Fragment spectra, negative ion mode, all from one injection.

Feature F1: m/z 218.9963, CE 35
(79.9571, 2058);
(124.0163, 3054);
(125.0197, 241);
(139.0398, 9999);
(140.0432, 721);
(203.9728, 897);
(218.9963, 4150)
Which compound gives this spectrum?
C7H7O6S-; most likely C7H8O6S as [M-H]-. No structure assigned. Estimated probability 0.98. It comes off at 3.9 min.
Ranked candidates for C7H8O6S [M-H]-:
COc1cc(OS(=O)(=O)O)ccc1O (in silico), p=13%
(4-hydroxy-2-methoxyphenyl) hydrogen sulfate, COc1cc(O)ccc1OS(=O)(=O)O, p=9%
2-methylpyrogallol sulfate, COc1c(O)cccc1OS(=O)(=O)O, p=6%
not listed, p=72%
Fragment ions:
218.9963 C7H7O6S- (precursor)
139.0398 C7H7O3- (SO3 lost)
124.0163 C6H4O3-•

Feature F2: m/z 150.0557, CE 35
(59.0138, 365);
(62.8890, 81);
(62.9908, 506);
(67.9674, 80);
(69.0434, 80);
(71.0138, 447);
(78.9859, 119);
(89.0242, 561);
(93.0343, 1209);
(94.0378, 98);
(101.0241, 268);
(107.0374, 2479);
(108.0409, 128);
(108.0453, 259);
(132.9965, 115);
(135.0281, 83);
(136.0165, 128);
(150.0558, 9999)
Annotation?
The ion is C8H8NO2-. Class: Phenols. Possibly formed in the source. Estimated probability 1.00. It comes off at 3.8 min.
Fragment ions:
150.0558 C8H8NO2- (precursor)
108.0453 C6H6NO- (C2H2O lost)
107.0374 C6H5NO-•
93.0343 C6H5O- (C2H3NO lost)
71.0138 C3H3O2- (C5H5N lost)
59.0138 C2H3O2- (C6H5N lost)

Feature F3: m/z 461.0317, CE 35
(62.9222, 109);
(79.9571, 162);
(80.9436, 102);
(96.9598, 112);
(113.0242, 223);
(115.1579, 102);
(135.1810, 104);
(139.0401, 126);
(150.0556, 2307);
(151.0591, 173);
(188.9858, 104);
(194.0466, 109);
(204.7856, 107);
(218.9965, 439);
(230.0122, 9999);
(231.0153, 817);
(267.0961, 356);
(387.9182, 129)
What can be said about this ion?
The ion is C16H17N2O10S2-. Estimated probability 0.99. It comes off at 3.9 min.
Fragment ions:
230.0122 C8H8NO5S-
218.9965 C7H7O6S-
150.0556 C8H8NO2-

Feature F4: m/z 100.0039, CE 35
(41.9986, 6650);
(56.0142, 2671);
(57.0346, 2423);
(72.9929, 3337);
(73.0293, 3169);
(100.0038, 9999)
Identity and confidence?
C3H2NO3-; most likely C3H3NO3 as [M-H]-. No structure assigned. Estimated probability 0.98. It comes off at 3.9 min.
Ranked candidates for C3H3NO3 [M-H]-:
4-hydroxy-2H-1,2-oxazol-5-one, O=c1o[nH]cc1O, p=21%
2-cyano-2-hydroxyacetic acid, N#CC(O)C(=O)O (in silico), p=4%
3-oxoaziridine-2-carboxylic acid, O=C(O)C1NC1=O, p=3%
1,3-oxazole-4,5-diol, Oc1ncoc1O, p=3%
not listed, p=69%
Fragment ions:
100.0038 C3H2NO3- (precursor)
72.9929 C2HO3- (HCN lost)
56.0142 C2H2NO- (CO2 lost)
41.9986 CNO- (C2H2O2 lost)

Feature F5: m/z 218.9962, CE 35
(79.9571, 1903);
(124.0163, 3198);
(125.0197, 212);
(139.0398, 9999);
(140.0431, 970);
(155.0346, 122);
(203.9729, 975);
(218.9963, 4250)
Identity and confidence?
C7H7O6S-; most likely C7H8O6S as [M-H]-. No structure assigned. Estimated probability 0.98. It comes off at 3.9 min.
Ranked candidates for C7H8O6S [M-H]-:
COc1cc(OS(=O)(=O)O)ccc1O (in silico), p=13%
(4-hydroxy-2-methoxyphenyl) hydrogen sulfate, COc1cc(O)ccc1OS(=O)(=O)O, p=9%
2-methylpyrogallol sulfate, COc1c(O)cccc1OS(=O)(=O)O, p=6%
not listed, p=72%
Fragment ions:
218.9963 C7H7O6S- (precursor)
139.0398 C7H7O3- (SO3 lost)
124.0163 C6H4O3-•

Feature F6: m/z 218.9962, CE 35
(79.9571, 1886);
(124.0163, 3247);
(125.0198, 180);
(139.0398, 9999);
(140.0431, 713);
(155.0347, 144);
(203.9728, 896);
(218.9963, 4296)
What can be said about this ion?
C7H7O6S-; most likely C7H8O6S as [M-H]-. No structure assigned. Class: Organic sulfuric acids and derivatives. Estimated probability 0.98. It comes off at 3.8 min.
Ranked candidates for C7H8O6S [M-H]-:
COc1cc(OS(=O)(=O)O)ccc1O (in silico), p=13%
(4-hydroxy-2-methoxyphenyl) hydrogen sulfate, COc1cc(O)ccc1OS(=O)(=O)O, p=9%
2-methylpyrogallol sulfate, COc1c(O)cccc1OS(=O)(=O)O, p=6%
not listed, p=72%
Fragment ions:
218.9963 C7H7O6S- (precursor)
139.0398 C7H7O3- (SO3 lost)
124.0163 C6H4O3-•

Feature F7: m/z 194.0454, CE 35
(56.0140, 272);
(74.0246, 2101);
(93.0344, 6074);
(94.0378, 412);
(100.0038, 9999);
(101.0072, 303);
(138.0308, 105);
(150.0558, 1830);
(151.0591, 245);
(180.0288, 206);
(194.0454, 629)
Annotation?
[M-H]- of 4-Hydroxyhippuric acid (C9H9NO4); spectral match. O=C(O)CNC(=O)c1ccc(O)cc1. It comes off at 3.8 min.
Fragment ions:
194.0454 C9H8NO4- (precursor)
150.0558 C8H8NO2- (CO2 lost)
100.0038 C3H2NO3- (C6H6O lost)
93.0344 C6H5O- (*c1ccc(O)cc1)
74.0246 C2H4NO2- glycinate
56.0140 C2H2NO-

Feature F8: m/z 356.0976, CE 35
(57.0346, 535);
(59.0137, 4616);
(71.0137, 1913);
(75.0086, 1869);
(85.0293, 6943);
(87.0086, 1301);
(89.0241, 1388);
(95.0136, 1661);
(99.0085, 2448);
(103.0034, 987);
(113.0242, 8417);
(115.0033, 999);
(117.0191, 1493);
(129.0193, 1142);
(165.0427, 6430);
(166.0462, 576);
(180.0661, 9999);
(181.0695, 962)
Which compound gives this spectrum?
C15H18NO9-; most likely C15H19NO9 as [M-H]-. No structure assigned. Estimated probability 0.99. It comes off at 3.9 min.
Ranked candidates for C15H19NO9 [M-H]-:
2-methoxyacetaminophen glucuronide, COc1cc(OC2OC(C(=O)O)C(O)C(O)C2O)ccc1NC(C)=O, p=7%
COc1cc(NC(C)=O)ccc1OC1OC(C(=O)O)C(O)C(O)C1O, p=4%
not listed, p=89%
Fragment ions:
180.0661 C9H10NO3-
165.0427 C8H7NO3-•
129.0193 C5H5O4-
117.0191 C4H5O4-
115.0033 C4H3O4-
113.0242 C5H5O3-
103.0034 C3H3O4-
99.0085 C4H3O3-
95.0136 C5H3O2-
89.0241 C3H5O3-
87.0086 C3H3O3-
85.0293 C4H5O2-
75.0086 C2H3O3-
71.0137 C3H3O2-
59.0137 C2H3O2-
57.0346 C3H5O-

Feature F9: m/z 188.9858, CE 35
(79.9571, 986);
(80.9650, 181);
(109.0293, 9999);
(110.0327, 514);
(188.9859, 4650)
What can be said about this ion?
C6H5O5S-; most likely C6H6O5S as [M-H]-. No structure assigned. Estimated probability 1.00. It comes off at 3.9 min.
Ranked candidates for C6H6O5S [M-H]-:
Pyrocatechol sulfate, O=S(=O)(O)Oc1ccccc1O, p=27%
Quinol sulfate, O=S(=O)(O)Oc1ccc(O)cc1, p=5%
not listed, p=68%
Fragment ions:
188.9859 C6H5O5S- (precursor)
109.0293 C6H5O2- (SO3 lost)

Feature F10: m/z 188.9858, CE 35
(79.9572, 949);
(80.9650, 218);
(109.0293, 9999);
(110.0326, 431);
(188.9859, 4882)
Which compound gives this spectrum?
C6H5O5S-; most likely C6H6O5S as [M-H]-. No structure assigned. Estimated probability 1.00. It comes off at 3.8 min.
Ranked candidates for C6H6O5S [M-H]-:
Pyrocatechol sulfate, O=S(=O)(O)Oc1ccccc1O, p=27%
Quinol sulfate, O=S(=O)(O)Oc1ccc(O)cc1, p=5%
not listed, p=68%
Fragment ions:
188.9859 C6H5O5S- (precursor)
109.0293 C6H5O2- (SO3 lost)

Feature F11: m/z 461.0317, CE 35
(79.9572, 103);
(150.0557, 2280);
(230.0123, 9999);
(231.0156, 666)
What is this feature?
The ion is C16H17N2O10S2-. Estimated probability 0.99. It comes off at 3.8 min.
Fragment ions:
230.0123 C8H8NO5S-
150.0557 C8H8NO2-

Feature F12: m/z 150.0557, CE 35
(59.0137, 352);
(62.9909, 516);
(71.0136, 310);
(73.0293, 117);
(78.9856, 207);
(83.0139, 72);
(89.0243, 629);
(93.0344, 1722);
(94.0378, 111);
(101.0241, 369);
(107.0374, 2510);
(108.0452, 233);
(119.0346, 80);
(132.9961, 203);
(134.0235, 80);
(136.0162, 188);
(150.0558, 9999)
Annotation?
The ion is C8H8NO2-. Possibly formed in the source. Estimated probability 1.00. It comes off at 3.9 min.
Fragment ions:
150.0558 C8H8NO2- (precursor)
108.0452 C6H6NO- (C2H2O lost)
107.0374 C6H5NO-•
93.0344 C6H5O- (C2H3NO lost)
73.0293 C3H5O2- (C5H3N lost)
71.0136 C3H3O2- (C5H5N lost)
59.0137 C2H3O2- (C6H5N lost)

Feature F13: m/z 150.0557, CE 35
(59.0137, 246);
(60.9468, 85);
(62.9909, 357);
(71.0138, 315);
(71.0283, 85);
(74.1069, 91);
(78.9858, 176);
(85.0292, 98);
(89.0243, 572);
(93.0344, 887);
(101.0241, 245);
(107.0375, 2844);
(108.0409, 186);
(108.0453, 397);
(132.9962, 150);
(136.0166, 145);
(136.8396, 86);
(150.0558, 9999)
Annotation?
The ion is C8H8NO2-. Possibly formed in the source. Estimated probability 1.00. It comes off at 3.8 min.
Fragment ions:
150.0558 C8H8NO2- (precursor)
108.0453 C6H6NO- (C2H2O lost)
107.0375 C6H5NO-•
93.0344 C6H5O- (C2H3NO lost)
71.0138 C3H3O2- (C5H5N lost)
59.0137 C2H3O2- (C6H5N lost)

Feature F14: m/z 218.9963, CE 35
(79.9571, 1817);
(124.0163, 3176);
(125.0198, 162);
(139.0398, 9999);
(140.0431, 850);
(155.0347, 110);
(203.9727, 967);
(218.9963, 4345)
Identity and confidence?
C7H7O6S-; most likely C7H8O6S as [M-H]-. No structure assigned. Estimated probability 0.98. It comes off at 3.8 min.
Ranked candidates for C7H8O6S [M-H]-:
COc1cc(OS(=O)(=O)O)ccc1O (in silico), p=13%
(4-hydroxy-2-methoxyphenyl) hydrogen sulfate, COc1cc(O)ccc1OS(=O)(=O)O, p=9%
2-methylpyrogallol sulfate, COc1c(O)cccc1OS(=O)(=O)O, p=6%
not listed, p=72%
Fragment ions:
218.9963 C7H7O6S- (precursor)
139.0398 C7H7O3- (SO3 lost)
124.0163 C6H4O3-•

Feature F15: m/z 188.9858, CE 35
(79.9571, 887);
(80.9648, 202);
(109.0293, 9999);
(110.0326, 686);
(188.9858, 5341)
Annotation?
C6H5O5S-; most likely C6H6O5S as [M-H]-. No structure assigned. Estimated probability 1.00. It comes off at 3.9 min.
Ranked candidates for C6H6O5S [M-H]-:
Pyrocatechol sulfate, O=S(=O)(O)Oc1ccccc1O, p=27%
Quinol sulfate, O=S(=O)(O)Oc1ccc(O)cc1, p=5%
not listed, p=68%
Fragment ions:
188.9858 C6H5O5S- (precursor)
109.0293 C6H5O2- (SO3 lost)

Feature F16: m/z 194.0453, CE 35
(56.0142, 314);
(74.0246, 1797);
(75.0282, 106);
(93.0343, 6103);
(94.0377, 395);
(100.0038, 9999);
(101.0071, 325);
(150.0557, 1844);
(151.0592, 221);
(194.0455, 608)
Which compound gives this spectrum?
[M-H]- of 4-Hydroxyhippuric acid (C9H9NO4); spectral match. c1cc(O)ccc1C(=O)NCC(=O)O. It comes off at 3.9 min.
Fragment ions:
194.0455 C9H8NO4- (precursor)
150.0557 C8H8NO2- (CO2 lost)
100.0038 C3H2NO3- (C6H6O lost)
93.0343 C6H5O- (*c1ccc(O)cc1)
74.0246 C2H4NO2- glycinate
56.0142 C2H2NO-

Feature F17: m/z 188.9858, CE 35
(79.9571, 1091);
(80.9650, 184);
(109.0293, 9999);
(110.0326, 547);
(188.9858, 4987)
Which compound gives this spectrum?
C6H5O5S-; most likely C6H6O5S as [M-H]-. No structure assigned. Estimated probability 1.00. It comes off at 3.8 min.
Ranked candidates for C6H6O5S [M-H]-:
Pyrocatechol sulfate, O=S(=O)(O)Oc1ccccc1O, p=27%
Quinol sulfate, O=S(=O)(O)Oc1ccc(O)cc1, p=5%
not listed, p=68%
Fragment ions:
188.9858 C6H5O5S- (precursor)
109.0293 C6H5O2- (SO3 lost)

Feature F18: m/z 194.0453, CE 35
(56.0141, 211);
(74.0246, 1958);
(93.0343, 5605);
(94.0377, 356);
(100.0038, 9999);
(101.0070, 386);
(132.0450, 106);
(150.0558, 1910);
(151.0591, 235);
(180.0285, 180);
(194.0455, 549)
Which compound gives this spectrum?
Putatively 4-Hydroxyhippuric acid (C9H9NO4, [M-H]-): O=C(O)CNC(=O)c1ccc(O)cc1. It comes off at 3.8 min.
Fragment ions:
194.0455 C9H8NO4- (precursor)
150.0558 C8H8NO2- (CO2 lost)
132.0450 C8H6NO- (CH2O3 lost)
100.0038 C3H2NO3- (C6H6O lost)
93.0343 C6H5O- (*c1ccc(O)cc1)
74.0246 C2H4NO2- glycinate
56.0141 C2H2NO-

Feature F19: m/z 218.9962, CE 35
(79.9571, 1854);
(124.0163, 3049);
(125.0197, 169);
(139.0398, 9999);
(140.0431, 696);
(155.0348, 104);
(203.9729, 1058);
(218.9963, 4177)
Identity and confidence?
C7H7O6S-; most likely C7H8O6S as [M-H]-. No structure assigned. Estimated probability 0.98. It comes off at 3.9 min.
Ranked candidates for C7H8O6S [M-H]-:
COc1cc(OS(=O)(=O)O)ccc1O (in silico), p=13%
(4-hydroxy-2-methoxyphenyl) hydrogen sulfate, COc1cc(O)ccc1OS(=O)(=O)O, p=9%
2-methylpyrogallol sulfate, COc1c(O)cccc1OS(=O)(=O)O, p=6%
not listed, p=72%
Fragment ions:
218.9963 C7H7O6S- (precursor)
203.9729 C6H4O6S-•
139.0398 C7H7O3- (SO3 lost)
124.0163 C6H4O3-•

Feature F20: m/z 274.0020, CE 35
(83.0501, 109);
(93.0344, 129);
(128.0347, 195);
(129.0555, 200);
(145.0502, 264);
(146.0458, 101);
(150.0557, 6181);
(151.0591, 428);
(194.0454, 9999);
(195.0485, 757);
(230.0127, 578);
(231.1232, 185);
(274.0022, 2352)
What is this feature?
The ion is C9H8NO7S-. Estimated probability 1.00. It comes off at 3.8 min.
Fragment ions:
274.0022 C9H8NO7S- (precursor)
230.0127 C8H8NO5S- (CO2 lost)
194.0454 C9H8NO4- (SO3 lost)
150.0557 C8H8NO2-

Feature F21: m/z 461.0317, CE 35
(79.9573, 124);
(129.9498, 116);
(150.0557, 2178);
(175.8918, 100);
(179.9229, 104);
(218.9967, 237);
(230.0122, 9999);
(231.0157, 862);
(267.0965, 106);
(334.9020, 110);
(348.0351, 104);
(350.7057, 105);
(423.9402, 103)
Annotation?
The ion is C16H17N2O10S2-. Estimated probability 0.99. It comes off at 3.8 min.
Fragment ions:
230.0122 C8H8NO5S-
150.0557 C8H8NO2-

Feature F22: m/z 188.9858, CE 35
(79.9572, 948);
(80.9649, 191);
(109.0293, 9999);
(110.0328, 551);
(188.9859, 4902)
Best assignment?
C6H5O5S-; most likely C6H6O5S as [M-H]-. No structure assigned. Estimated probability 1.00. It comes off at 3.9 min.
Ranked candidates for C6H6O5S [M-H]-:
Pyrocatechol sulfate, O=S(=O)(O)Oc1ccccc1O, p=27%
Quinol sulfate, O=S(=O)(O)Oc1ccc(O)cc1, p=5%
not listed, p=68%
Fragment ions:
188.9859 C6H5O5S- (precursor)
109.0293 C6H5O2- (SO3 lost)

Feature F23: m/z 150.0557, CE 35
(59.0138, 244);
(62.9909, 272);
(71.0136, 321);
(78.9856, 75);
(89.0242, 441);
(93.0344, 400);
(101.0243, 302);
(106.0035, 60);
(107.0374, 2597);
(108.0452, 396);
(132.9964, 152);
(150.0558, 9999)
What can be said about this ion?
The ion is C8H8NO2-. Possibly formed in the source. Estimated probability 1.00. It comes off at 3.8 min.
Fragment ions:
150.0558 C8H8NO2- (precursor)
108.0452 C6H6NO- (C2H2O lost)
107.0374 C6H5NO-•
93.0344 C6H5O- (C2H3NO lost)
71.0136 C3H3O2- (C5H5N lost)
59.0138 C2H3O2- (C6H5N lost)

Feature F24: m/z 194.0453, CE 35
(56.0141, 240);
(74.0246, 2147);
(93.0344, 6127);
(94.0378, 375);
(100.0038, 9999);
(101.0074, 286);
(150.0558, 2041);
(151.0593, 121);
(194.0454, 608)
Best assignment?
C9H9NO4, seen as [M-H]-. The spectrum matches 4-Hydroxyhippuric acid, Oc1ccc(C(=O)NCC(=O)O)cc1 (MSI level 2). Regioisomers cannot be ruled out by MS2. It comes off at 3.9 min.
Fragment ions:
194.0454 C9H8NO4- (precursor)
150.0558 C8H8NO2- (CO2 lost)
100.0038 C3H2NO3- (C6H6O lost)
93.0344 C6H5O- (*c1ccc(O)cc1)
74.0246 C2H4NO2- glycinate
56.0141 C2H2NO-

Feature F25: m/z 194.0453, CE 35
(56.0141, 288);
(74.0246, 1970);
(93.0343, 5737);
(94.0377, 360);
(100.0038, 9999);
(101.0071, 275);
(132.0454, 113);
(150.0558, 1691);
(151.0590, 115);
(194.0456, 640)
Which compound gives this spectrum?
[M-H]-, C9H9NO4, O=C(O)CNC(=O)c1ccc(O)cc1, 4-Hydroxyhippuric acid [level 2]. It comes off at 3.9 min.
Fragment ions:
194.0456 C9H8NO4- (precursor)
150.0558 C8H8NO2- (CO2 lost)
132.0454 C8H6NO- (CH2O3 lost)
100.0038 C3H2NO3- (C6H6O lost)
93.0343 C6H5O- (*c1ccc(O)cc1)
74.0246 C2H4NO2- glycinate
56.0141 C2H2NO-

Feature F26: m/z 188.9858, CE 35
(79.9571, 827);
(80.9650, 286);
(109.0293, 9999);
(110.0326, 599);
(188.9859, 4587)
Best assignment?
C6H5O5S-; most likely C6H6O5S as [M-H]-. No structure assigned. Estimated probability 1.00. It comes off at 3.9 min.
Ranked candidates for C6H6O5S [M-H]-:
Pyrocatechol sulfate, O=S(=O)(O)Oc1ccccc1O, p=27%
Quinol sulfate, O=S(=O)(O)Oc1ccc(O)cc1, p=5%
not listed, p=68%
Fragment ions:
188.9859 C6H5O5S- (precursor)
109.0293 C6H5O2- (SO3 lost)

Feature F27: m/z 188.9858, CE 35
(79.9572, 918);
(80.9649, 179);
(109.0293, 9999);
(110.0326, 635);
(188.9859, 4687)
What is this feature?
C6H5O5S-; most likely C6H6O5S as [M-H]-. No structure assigned. Estimated probability 1.00. It comes off at 3.9 min.
Ranked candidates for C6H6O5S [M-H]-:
Pyrocatechol sulfate, O=S(=O)(O)Oc1ccccc1O, p=27%
Quinol sulfate, O=S(=O)(O)Oc1ccc(O)cc1, p=5%
not listed, p=68%
Fragment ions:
188.9859 C6H5O5S- (precursor)
109.0293 C6H5O2- (SO3 lost)

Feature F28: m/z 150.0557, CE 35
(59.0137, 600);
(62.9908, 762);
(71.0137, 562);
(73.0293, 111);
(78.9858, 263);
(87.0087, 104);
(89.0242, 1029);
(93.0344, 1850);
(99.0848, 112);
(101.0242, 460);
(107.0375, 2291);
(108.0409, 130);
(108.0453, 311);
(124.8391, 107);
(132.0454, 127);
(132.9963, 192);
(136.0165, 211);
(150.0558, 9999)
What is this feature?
The ion is C8H8NO2-. Possibly formed in the source. Estimated probability 1.00. It comes off at 3.9 min.
Fragment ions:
150.0558 C8H8NO2- (precursor)
132.0454 C8H6NO- (H2O lost)
108.0453 C6H6NO- (C2H2O lost)
107.0375 C6H5NO-•
93.0344 C6H5O- (C2H3NO lost)
73.0293 C3H5O2- (C5H3N lost)
71.0137 C3H3O2- (C5H5N lost)
59.0137 C2H3O2- (C6H5N lost)

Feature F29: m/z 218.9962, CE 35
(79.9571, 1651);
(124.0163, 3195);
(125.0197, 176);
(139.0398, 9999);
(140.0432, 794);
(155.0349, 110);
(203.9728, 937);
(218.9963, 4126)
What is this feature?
C7H7O6S-; most likely C7H8O6S as [M-H]-. No structure assigned. Estimated probability 0.98. It comes off at 3.9 min.
Ranked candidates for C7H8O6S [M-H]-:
COc1cc(OS(=O)(=O)O)ccc1O (in silico), p=13%
(4-hydroxy-2-methoxyphenyl) hydrogen sulfate, COc1cc(O)ccc1OS(=O)(=O)O, p=9%
2-methylpyrogallol sulfate, COc1c(O)cccc1OS(=O)(=O)O, p=6%
not listed, p=72%
Fragment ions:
218.9963 C7H7O6S- (precursor)
139.0398 C7H7O3- (SO3 lost)
124.0163 C6H4O3-•

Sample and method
Instrument: Thermo Orbitrap Exploris 480
Preparation in this study: Urine mixed 1:1 with acetonitrile, centrifuged, vacuum-dried, redissolved in 2% acetonitrile. Reversed-phase UPLC HSS C18 with Thermo Orbitrap Exploris 480.
Run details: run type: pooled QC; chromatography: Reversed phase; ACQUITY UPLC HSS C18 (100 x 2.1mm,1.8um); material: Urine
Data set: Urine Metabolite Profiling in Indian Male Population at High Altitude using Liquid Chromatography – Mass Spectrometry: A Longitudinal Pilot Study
